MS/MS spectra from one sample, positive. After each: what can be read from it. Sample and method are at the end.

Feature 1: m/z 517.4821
strong (>30%): 95.0856 [C7H11+] 81.0702 [C6H9+] 109.1013 [C8H13+] 97.1013 [C7H13+] 83.0858 [C6H11+] 123.1168 [C9H15+]
medium (5-30%): 445.4404 [C31H57O+ loss of H8O4] 111.1172 [C8H15+] 121.1013 135.1169 [C10H15+] 137.1325 [C10H17+] 427.4283 [C31H55+ loss of H10O5] 149.1326 [C11H17+] 463.4541 151.1475 [C11H19+] 93.0699 [C7H9+] 165.1642 [C12H21+] 125.1330 [C9H17+] 91.9031 107.0855 [C8H11+] 79.0546 [C6H7+] 177.1639 [C13H21+] 191.1790 [C14H23+] 268.8239 219.2110 [C16H27+] 305.2848 491.4021
weak (<5%): 491.8661 163.1489 [C12H19+] 179.1799 [C13H23+] 208.0992 95.8919
Result: Ion C31H65O5+, likely [M+H]+ of C31H64O5; structure open. Likely class: Fatty Acyls. It comes off at 7.0 min.

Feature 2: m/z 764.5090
strong (>30%): 119.0857 [C9H11+] 145.1015 [C11H13+] 157.1013 [C12H13+] 107.0855 [C8H11+] 133.1011 [C10H13+] 105.0701 [C8H9+] 171.1171 [C13H15+] 173.1327 [C13H17+] 93.0700 [C7H9+] 121.1010 109.1014 [C8H13+] 159.1171 [C12H15+] 147.1168 [C11H15+] 81.0702 [C6H9+] 95.0856 [C7H11+]
medium (5-30%): 197.1327 [C15H17+] 131.0857 [C10H11+] 143.0857 [C11H11+] 185.1325 [C14H17+] 211.1483 [C16H19+] 209.1326 [C16H17+] 91.0542 [C7H7+] 183.1173 [C14H15+] 217.1583 [C15H21O+] 169.1013 [C13H13+] 195.1167 [C15H15+] 199.1482 [C15H19+] 175.1486 [C13H19+] 161.1326 [C12H17+] 223.1479 [C17H19+] 135.1173 [C10H15+] 149.1323 [C11H17+] 259.1468 75.0445 [C3H7O2+] 91.9052 235.1493 [C18H19+]
Result: Ion C46H70NO8+, likely [M+NH4]+ of C46H66O8; structure open. It comes off at 7.0 min.

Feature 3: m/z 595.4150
strong (>30%): 145.1012 [C11H13+] 119.0856 [C9H11+] 133.1012 [C10H13+] 135.1169 [C10H15+] 147.1168 [C11H15+] 105.0700 [C8H9+] 107.0857 [C8H11+] 157.1014 [C12H13+] 109.1012 [C8H13+] 209.1326 [C16H17+] 143.0858 [C11H11+] 131.0855 [C10H11+] 197.1325 [C15H17+] 171.1172 [C13H15+] 159.1169 [C12H15+] 93.0700 [C7H9+] 195.1166 [C15H15+] 161.1328 [C12H17+] 121.1013
medium (5-30%): 169.1011 [C13H13+] 173.1325 [C13H17+] 183.1168 [C14H15+] 81.0702 [C6H9+] 211.1475 [C16H19+] 185.1325 [C14H17+] 227.1800 187.1483 [C14H19+] 221.1329 [C17H17+] 91.0541 95.0856 [C7H11+] 207.1175 [C16H15+] 223.1488 [C17H19+] 149.0963 237.1640 137.0964 [C9H13O+] 235.1483
Result: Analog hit: Astaxanthin | CC(C=CC=C(C)C=CC1C(C)C(=O)C(=O)CC1(C)C)=CC=CC=C(C)C=CC=C(C)C=CC1C(C)C(=O)C(=O)CC1(C)C | [M+H]+ | delta -1.9793 | +CH2 -O. Ion C41H55O3+, neutral C41H54O3. The scaffold is a hypothesis. It comes off at 7.0 min.

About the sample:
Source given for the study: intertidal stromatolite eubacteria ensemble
MS platform: Q Exactive
Preparation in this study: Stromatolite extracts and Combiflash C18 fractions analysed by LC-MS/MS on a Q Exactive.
Setting: intertidal pool
Title: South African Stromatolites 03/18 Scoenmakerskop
